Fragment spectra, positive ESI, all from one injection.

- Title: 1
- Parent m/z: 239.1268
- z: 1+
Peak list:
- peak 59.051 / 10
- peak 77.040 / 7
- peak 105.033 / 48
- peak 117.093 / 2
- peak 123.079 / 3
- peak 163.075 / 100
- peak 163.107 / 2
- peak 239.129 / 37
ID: Peaks explained: 163.075 C10H11O2+, 105.033 C7H5O+. C13H19O4+; most likely C13H18O4 as [M+H]+. No structure assigned. Class: Benzene and substituted derivatives. Confidence 0.97. Eluted at 0.5 min.
Chance of each structure for C13H18O4 [M+H]+: 1-(2-hydroxypropoxy)propan-2-yl benzoate, CC(O)COCC(C)OC(=O)c1ccccc1 (0.30); 3-(3-hydroxypropoxy)propyl benzoate, O=C(OCCCOCCCO)c1ccccc1 (0.12); 2-(2-hydroxypropoxy)propyl benzoate, CC(O)COC(C)COC(=O)c1ccccc1 (0.06); 1-(1-hydroxypropan-2-yloxy)propan-2-yl benzoate, CC(CO)OCC(C)OC(=O)c1ccccc1 (0.06); 2-(1-hydroxypropan-2-yloxy)propyl benzoate, CC(CO)OC(C)COC(=O)c1ccccc1 (0.03); something else (0.43)

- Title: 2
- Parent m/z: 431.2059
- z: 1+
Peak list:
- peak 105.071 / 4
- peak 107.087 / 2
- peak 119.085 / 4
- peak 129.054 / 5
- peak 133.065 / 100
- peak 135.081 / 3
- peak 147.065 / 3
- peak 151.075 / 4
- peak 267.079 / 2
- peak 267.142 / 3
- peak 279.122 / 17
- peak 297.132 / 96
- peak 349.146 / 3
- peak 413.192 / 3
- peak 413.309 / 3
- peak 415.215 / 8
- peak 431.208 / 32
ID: Fragments: 297.132 C15H21O6+, 279.122 C15H19O5+, 133.065 C9H9O+, 129.054 C6H9O3+. C24H31O7+; most likely C24H30O7 as [M+H]+. No structure assigned. Confidence 0.97. Eluted at 0.5 min.

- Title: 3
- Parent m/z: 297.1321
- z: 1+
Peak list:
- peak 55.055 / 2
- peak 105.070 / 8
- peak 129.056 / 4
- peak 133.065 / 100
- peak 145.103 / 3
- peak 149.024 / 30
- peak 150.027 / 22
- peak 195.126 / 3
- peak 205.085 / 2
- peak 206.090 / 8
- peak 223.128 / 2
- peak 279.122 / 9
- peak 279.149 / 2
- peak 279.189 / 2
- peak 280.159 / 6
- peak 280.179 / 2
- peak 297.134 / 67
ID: Fragment formulas: 279.122 C15H19O5+, 149.024 C8H5O3+, 133.065 C9H9O+, 105.070 C8H9+. C15H21O6+; most likely C15H20O6 as [M+H]+. No structure assigned. Class: Benzene and substituted derivatives. Confidence 0.93. Eluted at 0.7 min.

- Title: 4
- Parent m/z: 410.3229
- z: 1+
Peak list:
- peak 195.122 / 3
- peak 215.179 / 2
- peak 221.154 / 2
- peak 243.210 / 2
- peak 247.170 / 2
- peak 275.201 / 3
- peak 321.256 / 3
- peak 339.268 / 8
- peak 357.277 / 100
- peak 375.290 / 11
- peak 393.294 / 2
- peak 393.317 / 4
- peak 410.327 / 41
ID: Assigned ions: 375.290 C24H39O3+, 357.277 C24H37O2+, 339.268 C24H35O+. ChenoDeoxyCholic acid, CC(CCC(=O)O)C1CCC2C3C(O)CC4CC(O)CCC4(C)C3CCC12C or a close isomer (C24H40O4, [M+NH4]+). Class: Steroids and steroid derivatives. Confidence 0.95. Eluted at 0.7 min.
Chance of each structure for C24H40O4 [M+NH4]+: Deoxycholic acid, CC(CCC(=O)O)C1CCC2C3CCC4CC(O)CCC4(C)C3CC(O)C12C (0.30); ChenoDeoxyCholic acid, CC(CCC(=O)O)C1CCC2C3C(O)CC4CC(O)CCC4(C)C3CCC12C (0.11); Hyodeoxycholic acid, CC(CCC(=O)O)C1CCC2C3CC(O)C4CC(O)CCC4(C)C3CCC12C (0.09); 11beta,12beta-Dihydroxy-5beta-cholan-24-oic Acid, CC(CCC(=O)O)C1CCC2C3CCC4CCCCC4(C)C3C(O)C(O)C12C (0.05); CC(CCC(=O)O)C1CCC2C3CCC4CC(O)CCC4(C)C3C(O)CC12C (0.05); something else (0.40)

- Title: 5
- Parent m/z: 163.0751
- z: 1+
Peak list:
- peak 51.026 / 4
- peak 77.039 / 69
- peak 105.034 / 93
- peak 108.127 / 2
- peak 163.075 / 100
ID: Fragment formulas: 105.034 C7H5O+, 77.039 C6H5+. The ion is C10H11O2+. Confidence 1.00. Eluted at 1.0 min.
Chance of each structure: Allyl benzoate, C=CCOC(=O)c1ccccc1 as [M+H]+ (0.17); Benzoylacetone, CC(=O)CC(=O)c1ccccc1 as [M+H]+ (0.07); cyclopropyl benzoate, O=C(OC1CC1)c1ccccc1 as [M+H]+ (0.04); 3-hydroxypropyl benzoate, O=C(OCCCO)c1ccccc1 as [M+H-H2O]+ (0.03); 2-hydroxypropyl benzoate, CC(O)COC(=O)c1ccccc1 as [M+H-H2O]+ (0.03); something else (0.66)

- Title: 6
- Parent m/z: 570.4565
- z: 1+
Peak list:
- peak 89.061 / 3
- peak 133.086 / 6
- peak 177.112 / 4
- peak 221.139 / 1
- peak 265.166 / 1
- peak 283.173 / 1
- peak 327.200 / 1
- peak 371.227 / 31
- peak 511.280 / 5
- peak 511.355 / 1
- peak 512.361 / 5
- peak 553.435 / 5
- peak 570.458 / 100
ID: C29H64NO9+; most likely C29H60O9 as [M+NH4]+. No structure assigned. Class: Organooxygen compounds. Confidence 0.96. Eluted at 1.9 min.
Chance of each structure for C29H60O9 [M+NH4]+: CCCCCCCCCCCC(C)OCCOCCOCCOCCOCCOCCOCCOCCO (0.23); CCCCCCCCCCCCCOCCOCCOCCOCCOCCOCCOCCOCCO (0.06); CCCCCCC(CCCCCC)OCCOCCOCCOCCOCCOCCOCCOCCO (in silico) (0.03); something else (0.68)

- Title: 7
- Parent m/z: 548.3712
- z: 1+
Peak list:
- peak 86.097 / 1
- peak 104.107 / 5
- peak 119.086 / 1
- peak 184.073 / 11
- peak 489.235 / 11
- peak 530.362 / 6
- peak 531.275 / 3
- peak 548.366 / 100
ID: Fragments: 530.362 C28H53NO6P+, 184.073 C5H15NO4P+, 119.086 C9H11+, 104.107 C5H14NO+, 86.097 C5H12N+. lysophosphatidylcholine; LPC 20:2; C28H54NO7P; [M+H]+. Eluted at 1.9 min.

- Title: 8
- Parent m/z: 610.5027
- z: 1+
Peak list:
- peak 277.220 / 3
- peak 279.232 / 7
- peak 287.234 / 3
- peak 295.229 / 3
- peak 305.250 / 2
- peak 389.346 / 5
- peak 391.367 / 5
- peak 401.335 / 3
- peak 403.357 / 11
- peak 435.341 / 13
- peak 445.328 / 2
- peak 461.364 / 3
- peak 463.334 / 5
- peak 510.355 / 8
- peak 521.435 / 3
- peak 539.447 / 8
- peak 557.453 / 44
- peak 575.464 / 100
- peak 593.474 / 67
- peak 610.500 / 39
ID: Assigned ions: 593.474 C36H65O6+, 575.464 C36H63O5+, 557.453 C36H61O4+, 403.357 C27H47O2+. C36H68NO6+; most likely C36H64O6 as [M+NH4]+. No structure assigned. Confidence 0.97. Eluted at 1.9 min.

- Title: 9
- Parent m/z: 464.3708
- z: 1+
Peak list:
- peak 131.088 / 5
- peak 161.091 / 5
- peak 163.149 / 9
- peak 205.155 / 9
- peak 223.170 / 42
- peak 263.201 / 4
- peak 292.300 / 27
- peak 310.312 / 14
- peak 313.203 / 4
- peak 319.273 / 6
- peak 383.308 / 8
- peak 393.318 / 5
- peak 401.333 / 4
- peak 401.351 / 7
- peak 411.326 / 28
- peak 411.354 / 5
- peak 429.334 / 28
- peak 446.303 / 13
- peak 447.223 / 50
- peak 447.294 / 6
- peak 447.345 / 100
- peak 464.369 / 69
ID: Main product ions: 447.345 C28H47O4+, 429.334 C28H45O3+, 411.326 C28H43O2+, 223.170 C14H23O2+. The ion is C28H50NO4+. Confidence 0.97. Eluted at 2.1 min.

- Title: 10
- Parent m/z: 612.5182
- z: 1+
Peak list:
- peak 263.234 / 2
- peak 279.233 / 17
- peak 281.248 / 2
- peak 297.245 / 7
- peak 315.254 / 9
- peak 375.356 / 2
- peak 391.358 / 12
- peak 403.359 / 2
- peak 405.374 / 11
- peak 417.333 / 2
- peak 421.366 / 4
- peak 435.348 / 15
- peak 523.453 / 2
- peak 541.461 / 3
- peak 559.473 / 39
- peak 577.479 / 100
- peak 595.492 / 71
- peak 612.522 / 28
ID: Fragments: 595.492 C36H67O6+, 577.479 C36H65O5+. C36H70NO6+; most likely C36H66O6 as [M+NH4]+. No structure assigned. Confidence 0.86. Eluted at 2.5 min.

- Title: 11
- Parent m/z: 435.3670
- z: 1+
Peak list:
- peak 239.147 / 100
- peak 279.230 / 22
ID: The ion is C24H51O6+. Another ion of the same compound would help confirm this. Confidence 0.91. Eluted at 2.6 min.

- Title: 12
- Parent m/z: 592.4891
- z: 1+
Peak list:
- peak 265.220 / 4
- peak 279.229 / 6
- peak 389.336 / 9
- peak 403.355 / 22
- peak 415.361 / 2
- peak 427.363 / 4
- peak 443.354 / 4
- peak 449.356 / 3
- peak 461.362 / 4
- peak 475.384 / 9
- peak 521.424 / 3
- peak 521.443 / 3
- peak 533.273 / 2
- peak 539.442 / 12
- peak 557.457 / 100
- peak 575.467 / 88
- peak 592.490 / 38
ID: C36H66NO5+; most likely C36H62O5 as [M+NH4]+. No structure assigned. Confidence 0.92. Eluted at 2.7 min.

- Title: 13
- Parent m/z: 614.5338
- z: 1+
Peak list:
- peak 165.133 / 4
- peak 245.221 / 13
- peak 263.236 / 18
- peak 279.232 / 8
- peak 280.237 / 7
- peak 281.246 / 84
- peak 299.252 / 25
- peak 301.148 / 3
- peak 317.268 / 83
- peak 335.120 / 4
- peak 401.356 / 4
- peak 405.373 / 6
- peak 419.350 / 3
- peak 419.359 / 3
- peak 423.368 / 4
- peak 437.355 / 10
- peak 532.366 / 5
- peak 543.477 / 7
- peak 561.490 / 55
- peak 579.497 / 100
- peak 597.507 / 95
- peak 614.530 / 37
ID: Fragments: 597.507 C36H69O6+, 579.497 C36H67O5+, 561.490 C36H65O4+, 317.268 C18H37O4+, 281.246 C18H33O2+, 263.236 C18H31O+. C36H72NO6+; most likely C36H68O6 as [M+NH4]+. No structure assigned. Confidence 0.87. Eluted at 2.8 min.

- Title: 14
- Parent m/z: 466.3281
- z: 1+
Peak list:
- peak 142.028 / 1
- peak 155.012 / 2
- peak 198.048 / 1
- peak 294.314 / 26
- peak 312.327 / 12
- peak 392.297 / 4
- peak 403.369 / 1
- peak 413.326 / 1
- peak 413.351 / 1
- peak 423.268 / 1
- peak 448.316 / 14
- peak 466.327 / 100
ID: Fragment formulas: 448.316 C23H47NO5P+, 312.327 C20H42NO+, 294.314 C20H40N+. C23H49NO6P+; most likely C23H48NO6P as [M+H]+. No structure assigned. Class: Glycerophospholipids. Confidence 0.98. Eluted at 2.9 min.

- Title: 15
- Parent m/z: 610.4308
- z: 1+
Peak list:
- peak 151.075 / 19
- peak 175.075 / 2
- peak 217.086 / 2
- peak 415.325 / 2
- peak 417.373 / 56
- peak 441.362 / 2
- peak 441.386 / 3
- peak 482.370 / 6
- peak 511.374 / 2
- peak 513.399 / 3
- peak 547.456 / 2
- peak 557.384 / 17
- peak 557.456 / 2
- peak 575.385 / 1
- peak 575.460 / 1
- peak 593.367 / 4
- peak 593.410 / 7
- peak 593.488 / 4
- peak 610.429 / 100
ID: Main product ions: 557.384 C34H53O6+, 417.373 C28H49O2+, 151.075 C9H11O2+. C34H60NO8+; most likely C34H56O8 as [M+NH4]+. No structure assigned. Class: Prenol lipids. Confidence 0.97. Eluted at 3.1 min.
Chance of each structure for C34H56O8 [M+NH4]+: Cc1c(OC2OC(C(=O)O)C(O)C(O)C2O)cc2c(c1C)OC(C)(CCCC(C)CCCC(C)CCCC(C)C)CC2 (in silico) (0.19); something else (0.81)

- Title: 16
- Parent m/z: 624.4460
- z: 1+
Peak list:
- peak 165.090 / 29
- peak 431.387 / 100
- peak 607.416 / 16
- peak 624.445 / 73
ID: Assigned ions: 607.416 C35H59O8+, 431.387 C29H51O2+, 165.090 C10H13O2+. C35H62NO8+; most likely C35H58O8 as [M+NH4]+. No structure assigned. Confidence 1.00. Eluted at 3.3 min.
Chance of each structure for C35H58O8 [M+NH4]+: Cc1c(C)c2c(c(C)c1OC1OC(C(=O)O)C(O)C(O)C1O)CCC(C)(CCCC(C)CCCC(C)CCCC(C)C)O2 (in silico) (0.23); something else (0.77)

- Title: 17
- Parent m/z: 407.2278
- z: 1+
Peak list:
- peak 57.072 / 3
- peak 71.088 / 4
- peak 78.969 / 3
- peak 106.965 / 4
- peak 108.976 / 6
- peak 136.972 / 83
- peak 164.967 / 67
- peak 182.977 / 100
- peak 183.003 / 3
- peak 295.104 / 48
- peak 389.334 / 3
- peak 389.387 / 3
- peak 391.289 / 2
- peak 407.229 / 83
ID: C20H39O4S2+; most likely C20H38O4S2 as [M+H]+. No structure assigned. Confidence 0.94. Eluted at 4.0 min.
Chance of each structure for C20H38O4S2 [M+H]+: CCCCC(CC)COC(=O)CSSCC(=O)OCC(CC)CCCC (0.36); CCCCC(C)CCOC(=O)CSSCC(=O)OCCC(C)CCCC (0.05); CC(C)CCC(C)COC(=O)CSSCC(=O)OCC(C)CCC(C)C (0.05); octyl 2-[(2-octoxy-2-oxoethyl)disulfanyl]acetate, CCCCCCCCOC(=O)CSSCC(=O)OCCCCCCCC (0.04); CCCC(C)C(C)COC(=O)CSSCC(=O)OCC(C)C(C)CCC (0.04); something else (0.46)

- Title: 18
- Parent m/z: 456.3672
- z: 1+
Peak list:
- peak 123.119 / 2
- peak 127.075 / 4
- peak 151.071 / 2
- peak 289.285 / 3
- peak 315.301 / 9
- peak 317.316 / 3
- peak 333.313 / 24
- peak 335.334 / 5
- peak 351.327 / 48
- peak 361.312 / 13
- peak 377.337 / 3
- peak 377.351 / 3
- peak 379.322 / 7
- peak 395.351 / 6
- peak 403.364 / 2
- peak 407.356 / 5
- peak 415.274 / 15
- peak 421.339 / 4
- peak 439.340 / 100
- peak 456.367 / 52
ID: Fragments: 439.340 C26H47O5+, 395.351 C25H47O3+, 379.322 C24H43O3+, 351.327 C23H43O2+, 333.313 C23H41O+. C26H50NO5+; most likely C26H46O5 as [M+NH4]+. No structure assigned. Confidence 0.96. Eluted at 4.0 min.
Chance of each structure for C26H46O5 [M+NH4]+: CCCCCCCCCCCCCCCCCC=C1CC(CO)(COC(C)=O)OC1=O (0.46); something else (0.54)

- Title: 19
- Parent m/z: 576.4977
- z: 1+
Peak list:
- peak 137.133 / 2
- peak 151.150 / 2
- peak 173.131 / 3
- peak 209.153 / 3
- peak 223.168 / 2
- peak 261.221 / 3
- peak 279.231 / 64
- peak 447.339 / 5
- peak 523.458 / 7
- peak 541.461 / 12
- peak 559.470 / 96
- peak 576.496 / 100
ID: Assigned ions: 559.470 C36H63O4+, 541.461 C36H61O3+, 279.231 C18H31O2+. C36H66NO4+; most likely C36H62O4 as [M+NH4]+. No structure assigned. Class: Fatty Acyls. Confidence 0.98. Eluted at 4.1 min.

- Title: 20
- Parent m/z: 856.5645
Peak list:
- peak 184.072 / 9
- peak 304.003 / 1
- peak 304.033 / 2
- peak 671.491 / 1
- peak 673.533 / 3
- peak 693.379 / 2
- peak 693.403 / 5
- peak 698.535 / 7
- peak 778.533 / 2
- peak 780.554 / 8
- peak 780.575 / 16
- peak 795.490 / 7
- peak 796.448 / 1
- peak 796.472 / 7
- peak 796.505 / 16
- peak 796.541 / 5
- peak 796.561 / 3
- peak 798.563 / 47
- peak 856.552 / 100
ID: Unassigned. Eluted at 5.1 min.

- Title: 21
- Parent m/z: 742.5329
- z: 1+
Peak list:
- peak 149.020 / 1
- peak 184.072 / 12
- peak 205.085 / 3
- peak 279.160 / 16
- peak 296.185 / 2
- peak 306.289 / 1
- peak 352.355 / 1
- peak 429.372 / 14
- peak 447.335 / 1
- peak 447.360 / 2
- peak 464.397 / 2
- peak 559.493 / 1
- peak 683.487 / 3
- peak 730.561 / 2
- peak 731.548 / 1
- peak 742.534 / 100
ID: Main product ions: 447.360 C25H52O4P+, 429.372 C29H49O2+, 279.160 C16H23O4+, 205.085 C12H13O3+. The ion is C41H77NO8P+. Class: Glycerophospholipids. Confidence 0.91. Eluted at 5.5 min.

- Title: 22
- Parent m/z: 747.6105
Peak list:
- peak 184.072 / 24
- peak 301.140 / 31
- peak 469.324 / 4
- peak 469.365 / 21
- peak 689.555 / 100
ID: Unknown. Eluted at 5.5 min.

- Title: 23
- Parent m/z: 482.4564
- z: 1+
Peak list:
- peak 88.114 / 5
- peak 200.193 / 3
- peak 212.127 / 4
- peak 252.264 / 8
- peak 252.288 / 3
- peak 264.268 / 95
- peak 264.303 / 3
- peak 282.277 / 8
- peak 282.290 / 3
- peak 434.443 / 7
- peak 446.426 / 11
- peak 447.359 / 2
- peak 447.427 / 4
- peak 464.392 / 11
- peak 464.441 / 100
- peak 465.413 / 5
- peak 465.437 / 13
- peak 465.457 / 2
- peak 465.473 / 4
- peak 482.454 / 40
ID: Assigned ions: 282.277 C18H36NO+, 264.268 C18H34N+. Level 3: Cer 18:1;O2/12:0 | C30H59NO3 | [M+H]+. Eluted at 5.5 min.

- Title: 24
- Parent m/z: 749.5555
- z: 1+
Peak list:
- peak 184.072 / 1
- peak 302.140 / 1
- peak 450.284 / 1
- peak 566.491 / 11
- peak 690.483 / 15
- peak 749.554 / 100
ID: C41H79N2NaO6P+; most likely C41H79N2O6P as [M+Na]+. No structure assigned. Confidence 0.99. Eluted at 5.5 min.

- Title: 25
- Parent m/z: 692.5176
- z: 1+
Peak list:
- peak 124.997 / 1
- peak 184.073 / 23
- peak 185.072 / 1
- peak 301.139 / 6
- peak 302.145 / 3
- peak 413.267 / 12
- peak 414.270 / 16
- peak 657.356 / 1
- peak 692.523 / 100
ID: Fragment formulas: 413.267 C19H42O7P+, 301.139 C11H26O7P+, 184.073 C5H15NO4P+. Level 3: PC 29:0 | C37H74NO8P | [M+H]+. Eluted at 5.5 min.

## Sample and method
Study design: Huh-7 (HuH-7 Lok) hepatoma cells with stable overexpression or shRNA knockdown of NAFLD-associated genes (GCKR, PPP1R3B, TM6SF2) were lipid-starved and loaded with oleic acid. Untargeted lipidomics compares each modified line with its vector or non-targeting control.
Method: positive mode QTOF lipidomics
Run type: pooled QC
Title: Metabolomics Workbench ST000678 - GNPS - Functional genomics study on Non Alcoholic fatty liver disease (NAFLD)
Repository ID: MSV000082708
